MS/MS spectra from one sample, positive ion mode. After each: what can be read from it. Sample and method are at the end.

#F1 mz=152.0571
80.025 7 C3H2N3+ loss of C2H4N2O
82.042 4
107.037 6
110.035 34 C4H4N3O+ loss of CH2N2
134.049 6
135.030 100 C5H3N4O+ loss of NH3
136.032 3
152.057 24 C5H6N5O+ precursor
What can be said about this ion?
The ion is C5H6N5O+. Class: Imidazopyrimidines. It comes off at 0.5 min.

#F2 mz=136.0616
67.030 4 C3H3N2+ loss of C2H3N3
92.025 13 C4H2N3+ loss of CH4N2
94.041 10
109.051 4 C4H5N4+ loss of HCN
118.069 3
118.913 3
119.035 100 C5H3N4+ loss of NH3
120.036 3
136.061 41 C5H6N5+ precursor
Best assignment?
Neutral formula C5H5N5 ([M+H]+); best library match Adenine, SMILES Nc1ncnc2[nH]cnc12. Compound class: Imidazopyrimidines. It comes off at 0.6 min.

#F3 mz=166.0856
77.040 5
79.055 5 C6H7+ (piece *c1ccccc1)
91.055 6 C7H7+ benzyl/tropylium
93.070 7 C7H9+ (piece *Cc1ccccc1)
103.054 62 C8H7+ loss of CH5NO2
104.059 6
107.050 4
119.072 2
120.081 100 C8H10N+ phenylalanine immonium
121.084 10
Which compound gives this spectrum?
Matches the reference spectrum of Phenylalanine. Formula C9H11NO2, ion [M+H]+, structure c1ccc(CC(N)C(=O)O)cc1. Belongs to Carboxylic acids and derivatives. It comes off at 0.6 min.

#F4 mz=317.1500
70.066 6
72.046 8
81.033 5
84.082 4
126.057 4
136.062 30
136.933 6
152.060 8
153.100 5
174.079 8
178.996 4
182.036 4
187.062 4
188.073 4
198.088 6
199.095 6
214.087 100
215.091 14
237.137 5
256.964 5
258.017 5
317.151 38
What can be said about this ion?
Unknown. It comes off at 0.9 min.

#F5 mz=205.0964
91.055 8 C7H7+
105.071 4
115.054 17 C9H7+ loss of C2H6N2O2
117.057 14 C8H7N+•
117.070 9 C9H9+ loss of C2H4N2O2
118.065 92 C8H8N+ (piece *c1c[nH]c2ccccc12)
119.070 7
130.065 18 C9H8N+ indolylmethyl (quinolinium)
131.069 3
132.080 22 C9H10N+ (piece *Cc1c[nH]c2ccccc12)
133.084 5
142.065 26 C10H8N+ loss of CH5NO2
143.072 43 C10H9N+•
144.080 45 C10H10N+ loss of CH3NO2
145.007 7
145.084 6
146.060 100 C9H8NO+ loss of C2H5NO
147.063 10
159.092 15 C10H11N2+ tryptophan immonium
170.060 19 C11H8NO+ loss of H2O + NH3
188.071 19 C11H10NO2+ loss of NH3
189.075 4
Annotation?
Level 2: Tryptophan | C11H12N2O2 | [M+H]+ | NC(Cc1c[nH]c2ccccc12)C(=O)O. Class: Organoheterocyclic compounds / Indoles and derivatives. It comes off at 1.0 min.

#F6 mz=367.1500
97.032 8
118.066 17
143.076 7
144.080 18 C10H10N+
145.083 8
146.060 61 C9H8NO+
147.063 8
156.080 19 C11H10N+
158.095 7 C11H12N+
167.075 7
168.080 10
182.061 7
185.108 8
186.089 7
188.069 100 C11H10NO2+
189.075 8
218.063 9
229.097 38 C13H13N2O2+
258.111 21 C15H16NO3+
295.103 7
332.114 27 C17H18NO6+ loss of H2O + NH3
349.141 11
Which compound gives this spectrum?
C17H22N2O7, [M+H]+: 1-beta-D-Glucopyranosyl-L-tryptophan or an isomer (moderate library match). NC(Cc1cn(C2OC(CO)C(O)C(O)C2O)c2ccccc12)C(=O)O. Belongs to Nucleosides, nucleotides, and analogues / Nucleoside and nucleotide analogues. It comes off at 1.1 min.

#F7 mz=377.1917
70.065 13 C4H8N+
84.081 8 C5H10N+
112.076 100 C6H10NO+
113.078 10
114.092 10 C6H12NO+
127.041 11 C9H5N+•
136.074 14
142.084 9
148.075 11 C9H10NO+
168.119 9
178.088 12
196.098 18
214.088 9
214.106 28 C10H16NO4+
215.140 46 C10H19N2O3+
216.118 14
232.118 49 C10H18NO5+
256.964 11
257.150 51 C12H21N2O4+
274.976 11
341.170 68 C16H25N2O6+ loss of 2 H2O
342.172 18
What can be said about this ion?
C16H29N2O8+; most likely C16H28N2O8 as [M+H]+. No structure assigned. Class: Carboxylic acids and derivatives. It comes off at 2.3 min.
Candidates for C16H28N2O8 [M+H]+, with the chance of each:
  CC(C)C(NC(=O)C1CCCN1CC1(O)OC(CO)C(O)C1O)C(=O)O (in silico) 12%
  CC(C)C(NC(=O)C1CCCN1CC(=O)C(O)C(O)C(O)CO)C(=O)O (in silico) 7%
  none of these 81%

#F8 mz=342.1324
86.096 3
152.056 3
198.091 9 C13H12NO+
210.055 8 C13H8NO2+
210.092 9
236.071 9 C15H10NO2+
237.074 3
238.085 46 C15H12NO2+
239.089 9
240.102 6 C15H14NO2+
266.078 8
268.061 2
268.095 3
269.062 3
282.076 39 C16H12NO4+ loss of C3H8O
283.078 6
296.091 100 C17H14NO4+ loss of C2H6O
297.095 20
298.106 9 C17H16NO4+ loss of C2H4O
310.108 46 C18H16NO4+ loss of CH4O
311.109 7
312.122 9 C18H18NO4+ loss of CH2O
Identity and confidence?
The ion is C19H20NO5+. It comes off at 3.0 min.

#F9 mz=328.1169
123.079 5
156.079 8
184.080 6
186.035 6
210.088 5
212.069 6
226.085 10 C14H12NO2+
238.047 5
238.085 5 C15H12NO2+ loss of C3H6O3
240.066 9 C14H10NO3+ loss of C4H8O2
254.082 14
255.081 5
256.061 28 C14H10NO4+ loss of C4H8O
256.093 6
282.075 100 C16H12NO4+ loss of C2H6O
283.078 15
284.091 77 C16H14NO4+ loss of C2H4O
285.094 15
298.069 6 C16H12NO5+ loss of C2H6
299.072 5
300.086 15 C16H14NO5+ loss of C2H4
328.118 49 C18H18NO5+ precursor
Which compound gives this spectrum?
The ion is C18H18NO5+. It comes off at 3.7 min.

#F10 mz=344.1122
254.081 2
282.076 24 C16H12NO4+ loss of C2H6O2
298.070 100 C16H12NO5+ loss of C2H6O
299.074 18
300.086 29 C16H14NO5+ loss of C2H4O
301.092 2
316.081 7 C16H14NO6+ loss of C2H4
Annotation?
The ion is C18H18NO6+. It comes off at 3.8 min.

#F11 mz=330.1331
198.090 2
228.101 3
282.076 20 C16H12NO4+ loss of C2H8O
283.079 12
284.091 100 C16H14NO4+ loss of C2H6O
285.095 15
What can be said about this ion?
C18H20NO5+; most likely C18H19NO5 as [M+H]+. No structure assigned. It comes off at 4.4 min.

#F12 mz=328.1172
198.091 4 C13H12NO+
282.075 100 C16H12NO4+ loss of C2H6O
283.079 16
284.091 38 C16H14NO4+ loss of C2H4O
285.095 2
300.087 4
Annotation?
C18H18NO5+; most likely C18H17NO5 as [M+H]+. No structure assigned. It comes off at 4.5 min.

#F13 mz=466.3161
145.100 6 C11H13+
147.117 6 C11H15+
157.101 6 C12H13+
158.081 19 C7H12NO3+ (piece *C(C)CCC(=O)NCC(=O)O)
159.117 10 C12H15+
185.131 6 C14H17+
199.147 14 C15H19+
209.132 21 C16H17+
211.147 8 C16H19+
213.163 18 C16H21+
225.163 7 C17H21+
227.142 24 C16H19O+
227.178 11 C17H23+
241.195 6 C18H25+
295.241 6
319.241 33 C24H31+
320.245 9
337.252 69 C24H33O+
338.255 17
412.284 100 C26H38NO3+ loss of 3 H2O
413.288 28
430.295 8 C26H40NO4+ loss of 2 H2O
Which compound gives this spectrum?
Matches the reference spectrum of glycocholic acid. Formula C26H43NO6, ion [M+H]+, structure C(NC(=O)CCC(C)C1CCC2C3C(O)CC4CC(O)CCC4(C)C3CC(O)C12C)C(=O)O. Compound class: Lipids and lipid-like molecules / Steroids and steroid derivatives. It comes off at 4.6 min.

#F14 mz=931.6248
319.242 3
337.252 16 C24H33O+
338.256 3
412.284 100 C26H38NO3+
413.287 27
414.290 3
430.295 79 C26H40NO4+
431.298 21
432.301 3
448.305 33 C26H42NO5+
449.308 9
466.316 50 C26H44NO6+
467.320 13
931.625 2 C52H87N2O12+ precursor
What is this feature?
The ion is C52H87N2O12+. Class: Steroids and steroid derivatives. It comes off at 4.6 min.

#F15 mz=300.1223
184.111 4
212.107 10 C14H14NO+ loss of C3H4O3
240.232 13
268.096 100 C16H14NO3+ loss of CH4O
269.099 13
Which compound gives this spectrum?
C17H18NO4+; most likely C17H17NO4 as [M+H]+. No structure assigned. It comes off at 5.1 min.
Candidates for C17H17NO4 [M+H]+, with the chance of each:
  COC(=O)c1cc2cc3c4c(c2oc1=O)CCCN4CCC3 (in silico) 21%
  none of these 79%

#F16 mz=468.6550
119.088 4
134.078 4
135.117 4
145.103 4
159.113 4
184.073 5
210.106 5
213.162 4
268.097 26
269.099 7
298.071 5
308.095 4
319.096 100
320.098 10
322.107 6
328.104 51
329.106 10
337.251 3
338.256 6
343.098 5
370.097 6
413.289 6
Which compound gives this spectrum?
Not annotated. It comes off at 5.1 min.

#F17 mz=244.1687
130.066 2
146.060 1
158.061 1
159.068 53 C10H9NO+•
160.072 6
172.075 16 C11H10NO+ (piece *CCc1cc(=O)c2ccccc2[nH]1)
173.082 3
186.090 1
244.169 100 C16H22NO+ precursor
Annotation?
HHQ, CCCCCCCc1cc(=O)c2ccccc2[nH]1; C16H21NO, [M+H]+. No standard was run. Class: Quinolines and derivatives. It comes off at 5.3 min.
Candidates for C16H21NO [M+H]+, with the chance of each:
  HHQ, CCCCCCCc1cc(=O)c2ccccc2[nH]1 100%
  none of these 0%

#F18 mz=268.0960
156.083 2
158.191 3
159.068 11 C10H9NO+•
168.078 1
172.075 3
184.075 1
184.111 55 C13H14N+ loss of C3O3
185.115 6
186.222 1
196.110 2
211.100 1
212.107 45 C14H14NO+ loss of C2O2
213.110 5
240.103 2
268.096 100 C16H14NO3+ precursor
Best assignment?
The ion is C16H14NO3+. Class: Coumarins and derivatives. It comes off at 5.6 min.
Candidates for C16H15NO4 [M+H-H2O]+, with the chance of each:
  Coumarin 343, O=C(O)c1cc2cc3c4c(c2oc1=O)CCCN4CCC3 30%
  none of these 70%

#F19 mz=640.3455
122.059 3
140.069 4
152.070 13 C8H10NO2+
170.080 3
184.073 8
188.091 25 C8H14NO4+
189.095 4
206.104 7
220.037 10 C7H11NO5P+
268.058 4
294.073 6 C10H17NO7P+
337.274 100 C21H37O3+
338.278 25
478.295 3
538.295 6 C28H45NO7P+
539.293 3
556.304 36 C28H47NO8P+ loss of CH8O4
557.305 8
586.317 7
604.329 7
605.332 4
640.353 4
Which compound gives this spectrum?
C29H55NO12P+; most likely C29H54NO12P as [M+H]+. No structure assigned. Class: Glycerophospholipids. It comes off at 6.0 min.
Candidates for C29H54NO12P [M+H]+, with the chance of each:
  CCCCCC=CCC=CCCCCCCCC(=O)OCC(O)COP(=O)(O)OCCNCC1(O)OCC(O)C(O)C1O 44%
  CCCCCC=CCC=CCCCCCCCC(=O)OC(CO)COP(=O)(O)OCCNCC1(O)OCC(O)C(O)C1O 27%
  Hexosyl LPE 18:2, CCCCCC=CCC=CCCCCCCCC(=O)OC(CO)COP(=O)(O)OCCNC1OC(CO)C(O)C(O)C1O 6%
  none of these 23%

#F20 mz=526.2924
67.055 16
91.055 28
93.070 24 C7H9+
95.084 15
98.985 19 H4O4P+
107.086 14 C8H11+
109.101 20 C8H13+
119.085 16 C9H11+
131.086 17 C10H11+
142.024 25
143.084 14 C11H11+
147.115 14
159.115 18
168.175 14 C11H22N+
184.073 87
354.277 18
361.276 16 C26H35N+•
385.273 100 C25H37O3+
386.277 48
481.233 66 C25H38O7P+ loss of C2H7N
482.238 22
524.281 15
What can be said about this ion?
The ion is C27H45NO7P+. Class: Glycerophospholipids. It comes off at 6.3 min.

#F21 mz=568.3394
86.097 4
104.107 27 C5H14NO+
125.000 5 C2H6O4P+
166.062 2
184.072 100
185.076 5
256.094 2
299.113 3
312.120 2
507.248 5
550.328 4
568.340 16 C30H51NO7P+ precursor
Best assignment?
LPC 22:6, C30H50NO7P, [M+H]+; lysophosphatidylcholine by its class-specific fragments. It comes off at 6.3 min.

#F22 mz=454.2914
86.096 3
95.086 4 C7H11+
98.985 2
124.999 2
155.009 4
173.017 2
184.073 14
216.063 3
239.238 4
282.279 10 C18H36NO+
283.282 2
313.273 100 C19H37O3+
314.277 24
315.278 2
393.240 3
Annotation?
The ion is C21H45NO7P+. Class: Glycerophospholipids. It comes off at 6.4 min.

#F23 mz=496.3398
86.097 5 C5H12N+
104.107 24 C5H14NO+
125.000 6 C2H6O4P+
166.062 2
184.073 100
185.076 5
313.274 3
478.329 4
496.340 15 C24H51NO7P+ precursor
What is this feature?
LPC 16:0, C24H50NO7P, [M+H]+; lysophosphatidylcholine by its class-specific fragments. It comes off at 6.5 min.

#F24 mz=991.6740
104.107 15 C5H14NO+
184.073 20
478.330 5
496.340 100
497.344 26
498.348 4
991.672 21 C48H101N2O14P2+ precursor
Identity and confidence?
The ion is C48H101N2O14P2+. Class: Glycerophospholipids. It comes off at 6.5 min.

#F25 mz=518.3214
86.096 5 C5H12N+
104.107 33 C5H14NO+
105.110 2
124.999 2
146.982 18 C2H5NaO4P+
184.073 47
313.274 11 C19H37O3+
314.277 4
415.225 3
459.248 100 C21H41NaO7P+ loss of C3H9N
460.253 21
461.258 3
518.321 21 C24H50NNaO7P+ precursor
Best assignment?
Level 3: C24H50NO7P | [M+Na]+ | LPC 16:0 or isomer. Belongs to lysophosphatidylcholine. It comes off at 6.6 min.

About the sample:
Mass spectrometer: impact
Time: 72 h
Run type: medium control
Setting: static 24-well plate, 37 C
Medium: Soothill artificial sputum medium
Dataset: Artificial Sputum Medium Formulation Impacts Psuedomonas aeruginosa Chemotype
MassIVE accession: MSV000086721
